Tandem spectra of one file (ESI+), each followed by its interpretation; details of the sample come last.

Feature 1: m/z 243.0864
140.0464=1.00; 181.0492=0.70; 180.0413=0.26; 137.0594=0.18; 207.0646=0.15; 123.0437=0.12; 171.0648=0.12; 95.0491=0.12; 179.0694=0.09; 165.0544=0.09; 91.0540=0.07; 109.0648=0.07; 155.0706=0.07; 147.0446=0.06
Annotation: Likely formula C11H14O6 ([M+H]+, ion C11H15O6+). Likely class: Organooxygen compounds. Estimated probability 0.96. Retention time: 316 s.
Candidates for C11H14O6 [M+H]+, with the chance of each: 2,3-dihydroxy-1-(4-hydroxy-3,5-dimethoxyphenyl)propan-1-one, COc1cc(C(=O)C(O)CO)cc(OC)c1O 48% | methyl 2-hydroxy-2-(4-hydroxy-3,5-dimethoxyphenyl)acetate, COC(=O)C(O)c1cc(OC)c(O)c(OC)c1 4% | something else 48%
Peak formulas, by exact mass: 207.0646 C11H11O4+ | 181.0492 C9H9O4+ | 180.0413 C9H8O4+• | 179.0694 C10H11O3+ | 171.0648 C8H11O4+ | 165.0544 C9H9O3+ | 155.0706 C8H11O3+ | 147.0446 C9H7O2+ | 140.0464 C7H8O3+• | 137.0594 C8H9O2+ | 123.0437 C7H7O2+ | 109.0648 C7H9O+ | 95.0491 C6H7O+ | 91.0540 C7H7+

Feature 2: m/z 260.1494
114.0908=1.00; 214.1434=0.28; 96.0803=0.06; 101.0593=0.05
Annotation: Likely formula C12H21NO5 ([M+H]+, ion C12H22NO5+). Estimated probability 0.98. Retention time: 485 s.
Candidates for C12H21NO5 [M+H]+, with the chance of each: 6-(5-carboxypentylamino)-6-oxohexanoic acid, O=C(O)CCCCCNC(=O)CCCCC(=O)O 46% | 6-(6-aminohexanoyloxy)-6-oxohexanoic acid, NCCCCCC(=O)OC(=O)CCCCC(=O)O 7% | something else 47%
Peak formulas, by exact mass: 214.1434 C11H20NO3+ | 114.0908 C6H12NO+ | 101.0593 C5H9O2+ | 96.0803 C6H10N+

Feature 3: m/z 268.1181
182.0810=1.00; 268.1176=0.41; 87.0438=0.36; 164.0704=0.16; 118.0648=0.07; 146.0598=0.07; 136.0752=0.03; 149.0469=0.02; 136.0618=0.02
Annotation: Likely formula C13H17NO5 ([M+H]+, ion C13H18NO5+). Estimated probability 0.73. Retention time: 107 s.
Peak formulas, by exact mass: 268.1176 C13H18NO5+ (precursor) | 182.0810 C9H12NO3+ | 164.0704 C9H10NO2+ | 146.0598 C9H8NO+ | 118.0648 C8H8N+ | 87.0438 C4H7O2+

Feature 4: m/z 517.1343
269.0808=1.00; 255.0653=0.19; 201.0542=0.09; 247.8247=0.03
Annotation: Ion formula C25H25O12+; adduct and structure open. Estimated probability 0.98. Retention time: 545 s.
Candidates for C25H24O12 [M+H]+, with the chance of each: 6'-Malonyl Ononin, COc1ccc(-c2coc3cc(OC4OC(COC(=O)CC(=O)O)C(O)C(O)C4O)ccc3c2=O)cc1 13% | Cc1ccc(-c2coc3cc(OC4OC(COC(=O)CC(=O)O)C(O)C(O)C4O)cc(O)c3c2=O)cc1 11% | 4-Malonyl ononin (NMR), COc1ccc(-c2coc3cc(OC4OC(CO)C(OC(=O)CC(=O)O)C(O)C4O)ccc3c2=O)cc1 4% | something else 72%
Peak formulas, by exact mass: 269.0808 C16H13O4+ | 255.0653 C15H11O4+ | 201.0542 C12H9O3+

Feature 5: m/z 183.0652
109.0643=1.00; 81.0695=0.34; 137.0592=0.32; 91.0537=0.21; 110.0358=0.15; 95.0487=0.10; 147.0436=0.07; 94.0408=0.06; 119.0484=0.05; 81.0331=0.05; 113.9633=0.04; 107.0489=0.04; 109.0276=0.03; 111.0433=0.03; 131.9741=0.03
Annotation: Ion formula C9H11O4+; adduct and structure open. Estimated probability 1.00. Retention time: 188 s.
Peak formulas, by exact mass: 147.0436 C9H7O2+ | 137.0592 C8H9O2+ | 119.0484 C8H7O+ | 110.0358 C6H6O2+• | 109.0643 C7H9O+ | 95.0487 C6H7O+ | 91.0537 C7H7+ | 81.0695 C6H9+ | 81.0331 C5H5O+

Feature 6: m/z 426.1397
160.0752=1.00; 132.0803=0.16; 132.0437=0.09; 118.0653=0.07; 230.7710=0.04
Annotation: Ion formula C19H24NO10+; adduct and structure open. Estimated probability 0.97. Retention time: 488 s.
Peak formulas, by exact mass: 160.0752 C10H10NO+ | 132.0803 C9H10N+ | 132.0437 C8H6NO+ | 118.0653 C8H8N+

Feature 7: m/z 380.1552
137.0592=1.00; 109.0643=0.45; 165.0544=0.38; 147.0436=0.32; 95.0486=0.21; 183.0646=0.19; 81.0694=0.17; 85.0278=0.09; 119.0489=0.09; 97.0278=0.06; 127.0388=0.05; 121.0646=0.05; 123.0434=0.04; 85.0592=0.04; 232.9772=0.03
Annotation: Likely formula C15H22O10 ([M+NH4]+, ion C15H26NO10+). Estimated probability 0.96. Retention time: 188 s.
Candidates for C15H22O10 [M+NH4]+, with the chance of each: Antirrhinoside, CC12OC1C(O)C1(O)C=COC(OC3OC(CO)C(O)C(O)C3O)C12 7% | catalpol, OCC1OC(OC2OC=CC3C(O)C4OC4(CO)C23)C(O)C(O)C1O 5% | something else 88%
Peak formulas, by exact mass: 183.0646 C9H11O4+ | 165.0544 C9H9O3+ | 147.0436 C9H7O2+ | 137.0592 C8H9O2+ | 127.0388 C6H7O3+ | 121.0646 C8H9O+ | 119.0489 C8H7O+ | 109.0643 C7H9O+ | 97.0278 C5H5O2+ | 95.0486 C6H7O+ | 85.0278 C4H5O2+ | 81.0694 C6H9+

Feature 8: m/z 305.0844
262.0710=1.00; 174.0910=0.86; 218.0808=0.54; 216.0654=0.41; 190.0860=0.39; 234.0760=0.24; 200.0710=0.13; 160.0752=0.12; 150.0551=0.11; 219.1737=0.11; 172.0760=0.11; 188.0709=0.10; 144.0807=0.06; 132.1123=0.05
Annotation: Unknown. Retention time: 120 s.

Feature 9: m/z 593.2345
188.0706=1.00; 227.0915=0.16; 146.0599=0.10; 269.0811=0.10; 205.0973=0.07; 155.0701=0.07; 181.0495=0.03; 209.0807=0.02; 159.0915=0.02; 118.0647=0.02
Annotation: No confident match or formula. Retention time: 342 s.

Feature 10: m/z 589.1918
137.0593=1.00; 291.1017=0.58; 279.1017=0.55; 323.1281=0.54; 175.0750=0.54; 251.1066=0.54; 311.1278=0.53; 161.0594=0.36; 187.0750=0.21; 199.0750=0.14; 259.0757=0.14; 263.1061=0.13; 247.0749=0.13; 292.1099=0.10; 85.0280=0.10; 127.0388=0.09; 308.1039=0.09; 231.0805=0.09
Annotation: Ion formula C29H33O13+; adduct and structure open. Estimated probability 0.99. Retention time: 522 s.
Peak formulas, by exact mass: 311.1278 C19H19O4+ | 291.1017 C19H15O3+ | 279.1017 C18H15O3+ | 263.1061 C18H15O2+ | 251.1066 C17H15O2+ | 247.0749 C17H11O2+ | 231.0805 C17H11O+ | 199.0750 C13H11O2+ | 187.0750 C12H11O2+ | 175.0750 C11H11O2+ | 161.0594 C10H9O2+ | 137.0593 C8H9O2+ | 127.0388 C6H7O3+ | 85.0280 C4H5O2+

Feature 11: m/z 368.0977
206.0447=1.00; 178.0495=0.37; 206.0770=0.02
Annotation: Best ion formula, uncertain: C16H18NO9+. Estimated probability 0.86. Retention time: 206 s.
Peak formulas, by exact mass: 206.0447 C10H8NO4+ | 178.0495 C9H8NO3+

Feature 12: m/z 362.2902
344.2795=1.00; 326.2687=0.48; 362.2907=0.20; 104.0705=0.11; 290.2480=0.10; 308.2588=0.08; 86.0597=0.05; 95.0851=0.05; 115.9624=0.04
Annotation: Ion formula C19H40NO5+; adduct and structure open. Estimated probability 1.00. Retention time: 524 s.
Peak formulas, by exact mass: 362.2907 C19H40NO5+ (precursor) | 344.2795 C19H38NO4+ | 326.2687 C19H36NO3+ | 104.0705 C4H10NO2+ | 95.0851 C7H11+ | 86.0597 C4H8NO+

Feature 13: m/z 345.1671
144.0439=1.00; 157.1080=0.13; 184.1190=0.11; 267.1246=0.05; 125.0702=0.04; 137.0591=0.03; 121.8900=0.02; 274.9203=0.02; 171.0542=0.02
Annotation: Likely formula C16H20N6O3 ([M+H]+, ion C16H21N6O3+). Likely class: Indoles and derivatives. Estimated probability 0.98. Retention time: 507 s.
Candidates for C16H20N6O3 [M+H]+, with the chance of each: N=C(NO)C(=N)NCCCCNC(=O)C(=O)c1c[nH]c2ccccc12 (in silico) 13% | N=C(N)NCCCCNC(=O)C(=NO)C(=O)c1c[nH]c2ccccc12 (in silico) 6% | something else 81%
Peak formulas, by exact mass: 184.1190 C7H14N5O+ | 157.1080 C6H13N4O+ | 144.0439 C9H6NO+

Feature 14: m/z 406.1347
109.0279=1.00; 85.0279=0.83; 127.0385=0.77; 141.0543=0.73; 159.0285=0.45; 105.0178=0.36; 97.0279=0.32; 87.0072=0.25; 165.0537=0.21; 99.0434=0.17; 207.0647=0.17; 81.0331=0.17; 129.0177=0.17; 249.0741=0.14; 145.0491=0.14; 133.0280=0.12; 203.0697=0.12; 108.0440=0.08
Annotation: Likely formula C16H20O11 ([M+NH4]+, ion C16H24NO11+). Likely class: Organooxygen compounds. Estimated probability 0.97. Retention time: 351 s.
Candidates for C16H20O11 [M+NH4]+, with the chance of each: COc1cc(OC2OC(COC(=O)CC(=O)O)C(O)C(O)C2O)ccc1O (in silico) 13% | something else 87%
Peak formulas, by exact mass: 249.0741 C13H13O5+ | 207.0647 C11H11O4+ | 203.0697 C12H11O3+ | 165.0537 C9H9O3+ | 159.0285 C6H7O5+ | 145.0491 C6H9O4+ | 141.0543 C7H9O3+ | 133.0280 C8H5O2+ | 129.0177 C5H5O4+ | 127.0385 C6H7O3+ | 109.0279 C6H5O2+ | 105.0178 C3H5O4+ | 99.0434 C5H7O2+ | 97.0279 C5H5O2+ | 87.0072 C3H3O3+ | 85.0279 C4H5O2+ | 81.0331 C5H5O+

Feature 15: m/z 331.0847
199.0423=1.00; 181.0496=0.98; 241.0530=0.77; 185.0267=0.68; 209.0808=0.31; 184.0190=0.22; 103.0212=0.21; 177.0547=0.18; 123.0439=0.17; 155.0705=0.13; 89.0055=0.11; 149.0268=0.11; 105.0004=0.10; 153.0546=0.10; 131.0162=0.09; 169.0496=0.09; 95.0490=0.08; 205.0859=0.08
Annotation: Likely formula C14H18O7S ([M+H]+, ion C14H19O7S+). Likely class: Organooxygen compounds. Estimated probability 0.97. Retention time: 517 s.
Candidates for C14H18O7S [M+H]+, with the chance of each: COc1cc(C(=O)CCSCC(O)C(=O)O)cc(OC)c1O (in silico) 15% | something else 85%
Peak formulas, by exact mass: 241.0530 C11H13O4S+ | 209.0808 C11H13O4+ | 205.0859 C12H13O3+ | 199.0423 C9H11O3S+ | 185.0267 C8H9O3S+ | 184.0190 C8H8O3S+• | 181.0496 C9H9O4+ | 177.0547 C10H9O3+ | 169.0496 C8H9O4+ | 155.0705 C8H11O3+ | 153.0546 C8H9O3+ | 149.0268 C5H9O3S+ | 131.0162 C5H7O2S+ | 123.0439 C7H7O2+ | 105.0004 C3H5O2S+ | 103.0212 C4H7OS+ | 95.0490 C6H7O+ | 89.0055 C3H5OS+

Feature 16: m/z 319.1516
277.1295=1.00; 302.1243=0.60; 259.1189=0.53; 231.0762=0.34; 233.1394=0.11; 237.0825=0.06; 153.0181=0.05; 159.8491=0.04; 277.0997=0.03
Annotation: Best ion formula, uncertain: C14H19N6O3+. Estimated probability 0.77. Retention time: 389 s.
Peak formulas, by exact mass: 302.1243 C14H16N5O3+ | 277.1295 C13H17N4O3+ | 259.1189 C13H15N4O2+ | 233.1394 C12H17N4O+ | 231.0762 C12H11N2O3+

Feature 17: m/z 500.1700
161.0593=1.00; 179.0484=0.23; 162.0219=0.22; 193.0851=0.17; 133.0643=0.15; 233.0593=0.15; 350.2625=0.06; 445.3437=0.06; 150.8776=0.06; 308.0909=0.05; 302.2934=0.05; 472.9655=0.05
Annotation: Likely formula C21H29N3O9S ([M+H]+, ion C21H30N3O9S+). Likely class: Carboxylic acids and derivatives. Estimated probability 0.97. Retention time: 519 s.
Candidates for C21H29N3O9S [M+H]+, with the chance of each: S-sinapylglutathione, COc1cc(C=CCSCC(NC(=O)CCC(N)C(=O)O)C(=O)NCC(=O)O)cc(OC)c1O 43% | sinapyl-glutathione, COc1cc(C=CCNC(CCC(=O)NC(CS)C(=O)NCC(=O)O)C(=O)O)cc(OC)c1O 6% | something else 51%
Peak formulas, by exact mass: 193.0851 C11H13O3+ | 162.0219 C5H8NO3S+ | 161.0593 C10H9O2+ | 133.0643 C9H9O+

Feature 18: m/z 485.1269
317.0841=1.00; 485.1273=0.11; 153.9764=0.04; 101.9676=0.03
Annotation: Ion formula C19H26NaO13+; adduct and structure open. Estimated probability 0.95. Retention time: 339 s.
Peak formulas, by exact mass: 485.1273 C19H26NaO13+ (precursor) | 317.0841 C11H18NaO9+

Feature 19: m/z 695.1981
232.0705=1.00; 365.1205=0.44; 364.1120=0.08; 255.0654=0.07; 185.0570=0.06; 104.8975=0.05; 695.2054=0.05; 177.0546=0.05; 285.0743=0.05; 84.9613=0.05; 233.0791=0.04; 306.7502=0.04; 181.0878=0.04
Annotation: No confident match or formula. Retention time: 546 s.

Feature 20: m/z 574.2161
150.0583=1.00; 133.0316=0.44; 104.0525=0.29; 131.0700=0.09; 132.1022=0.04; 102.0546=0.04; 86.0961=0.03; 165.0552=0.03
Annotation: Unknown. Retention time: 112 s.

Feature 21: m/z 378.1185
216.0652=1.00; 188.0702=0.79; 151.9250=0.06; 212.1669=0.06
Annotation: Ion formula C18H20NO8+; adduct and structure open. Estimated probability 0.99. Retention time: 375 s.
Peak formulas, by exact mass: 216.0652 C12H10NO3+ | 188.0702 C11H10NO2+

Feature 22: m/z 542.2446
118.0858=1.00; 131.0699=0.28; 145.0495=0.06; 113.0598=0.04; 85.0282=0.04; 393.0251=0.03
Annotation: Best ion formula, uncertain: C22H40NO14+. Estimated probability 0.53. Retention time: 122 s.
Peak formulas, by exact mass: 145.0495 C6H9O4+ | 131.0699 C6H11O3+ | 118.0858 C5H12NO2+

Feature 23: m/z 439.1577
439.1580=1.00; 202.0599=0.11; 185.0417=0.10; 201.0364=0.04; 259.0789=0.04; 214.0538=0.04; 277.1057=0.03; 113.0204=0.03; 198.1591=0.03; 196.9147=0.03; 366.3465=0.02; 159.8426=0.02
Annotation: Likely formula C19H28O10 ([M+Na]+, ion C19H28NaO10+). Estimated probability 0.96. Retention time: 406 s.
Candidates for C19H28O10 [M+Na]+, with the chance of each: COc1cc(C=CCO)ccc1OC(CO)COC1OC(CO)C(O)C(O)C1O 41% | something else 59%
Peak formulas, by exact mass: 439.1580 C19H28NaO10+ (precursor) | 277.1057 C15H17O5+ | 259.0789 C9H16NaO7+ | 202.0599 C10H11NaO3+• | 201.0364 C6H10NaO6+ | 185.0417 C6H10NaO5+ | 113.0204 C3H6NaO3+

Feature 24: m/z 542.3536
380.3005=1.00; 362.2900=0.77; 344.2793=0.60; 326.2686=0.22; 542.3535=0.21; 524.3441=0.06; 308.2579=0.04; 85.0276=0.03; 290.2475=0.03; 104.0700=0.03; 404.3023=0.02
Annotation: Likely formula C25H51NO11 ([M+H]+, ion C25H52NO11+). Estimated probability 0.93. Retention time: 482 s.
Peak formulas, by exact mass: 542.3535 C25H52NO11+ (precursor) | 380.3005 C19H42NO6+ | 362.2900 C19H40NO5+ | 344.2793 C19H38NO4+

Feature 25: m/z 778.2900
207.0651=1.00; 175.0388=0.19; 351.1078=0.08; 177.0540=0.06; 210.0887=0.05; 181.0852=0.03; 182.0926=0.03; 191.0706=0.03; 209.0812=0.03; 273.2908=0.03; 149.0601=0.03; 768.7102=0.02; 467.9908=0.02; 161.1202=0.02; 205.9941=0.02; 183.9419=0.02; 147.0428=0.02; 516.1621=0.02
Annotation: Likely formula C37H44O17 ([M+NH4]+, ion C37H48NO17+). Estimated probability 0.93. Retention time: 544 s.
Peak formulas, by exact mass: 207.0651 C11H11O4+ | 177.0540 C10H9O3+ | 175.0388 C10H7O3+

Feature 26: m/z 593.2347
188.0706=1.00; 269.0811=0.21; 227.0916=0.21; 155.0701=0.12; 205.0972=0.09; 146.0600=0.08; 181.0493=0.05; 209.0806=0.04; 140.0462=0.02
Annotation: No confident match or formula. Retention time: 333 s.

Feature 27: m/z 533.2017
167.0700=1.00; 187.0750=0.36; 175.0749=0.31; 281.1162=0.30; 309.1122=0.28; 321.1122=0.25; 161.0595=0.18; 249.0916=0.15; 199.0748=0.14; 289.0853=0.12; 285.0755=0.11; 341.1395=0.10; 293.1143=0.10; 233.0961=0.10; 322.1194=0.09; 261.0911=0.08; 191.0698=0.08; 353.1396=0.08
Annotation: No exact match. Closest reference: Dehydrodiconiferyl alcohol 4-O-beta-D-glucopyranoside, COc1cc(C2Oc3c(OC)cc(C=CCO)cc3C2CO)ccc1OC1OC(CO)C(O)C(O)C1O ([M+H-H2O]+ 503.1912), shifted by +30.0106 (+CH2O). Ion formula C27H33O11+. The link is tentative. Retention time: 498 s.
Peak formulas, by exact mass: 309.1122 C19H17O4+ | 289.0853 C19H13O3+ | 281.1162 C18H17O3+ | 261.0911 C18H13O2+ | 233.0961 C17H13O+ | 199.0748 C13H11O2+ | 191.0698 C11H11O3+ | 187.0750 C12H11O2+ | 175.0749 C11H11O2+ | 167.0700 C9H11O3+ | 161.0595 C10H9O2+

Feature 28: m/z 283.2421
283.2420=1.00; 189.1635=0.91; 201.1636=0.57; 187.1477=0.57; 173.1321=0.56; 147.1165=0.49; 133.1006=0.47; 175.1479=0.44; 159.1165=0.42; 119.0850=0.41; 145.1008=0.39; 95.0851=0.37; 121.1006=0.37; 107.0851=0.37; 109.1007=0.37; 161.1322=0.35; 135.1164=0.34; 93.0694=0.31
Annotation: Ion formula C21H31+; adduct and structure open. Estimated probability 0.95. Retention time: 511 s.
Peak formulas, by exact mass: 283.2420 C21H31+ (precursor) | 201.1636 C15H21+ | 189.1635 C14H21+ | 187.1477 C14H19+ | 175.1479 C13H19+ | 173.1321 C13H17+ | 161.1322 C12H17+ | 159.1165 C12H15+ | 147.1165 C11H15+ | 145.1008 C11H13+ | 135.1164 C10H15+ | 133.1006 C10H13+ | 121.1006 C9H13+ | 119.0850 C9H11+ | 109.1007 C8H13+ | 107.0851 C8H11+ | 95.0851 C7H11+ | 93.0694 C7H9+

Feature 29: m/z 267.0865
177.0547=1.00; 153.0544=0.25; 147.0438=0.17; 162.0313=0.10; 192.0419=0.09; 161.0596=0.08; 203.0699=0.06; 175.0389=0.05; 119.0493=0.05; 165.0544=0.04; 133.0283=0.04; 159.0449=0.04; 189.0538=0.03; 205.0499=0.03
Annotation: Ion formula C13H15O6+; adduct and structure open. Estimated probability 1.00. Retention time: 213 s.
Peak formulas, by exact mass: 203.0699 C12H11O3+ | 177.0547 C10H9O3+ | 175.0389 C10H7O3+ | 165.0544 C9H9O3+ | 161.0596 C10H9O2+ | 153.0544 C8H9O3+ | 147.0438 C9H7O2+ | 133.0283 C8H5O2+ | 119.0493 C8H7O+

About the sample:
Source: Sorghum bicolor
MS platform: Orbitrap Fusion
Study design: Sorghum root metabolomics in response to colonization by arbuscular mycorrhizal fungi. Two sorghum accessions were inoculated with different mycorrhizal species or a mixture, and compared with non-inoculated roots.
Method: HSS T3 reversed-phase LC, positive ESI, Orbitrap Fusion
Strain: accession PI56
Material: root
Project: Sorghum Root Metabolomics
MassIVE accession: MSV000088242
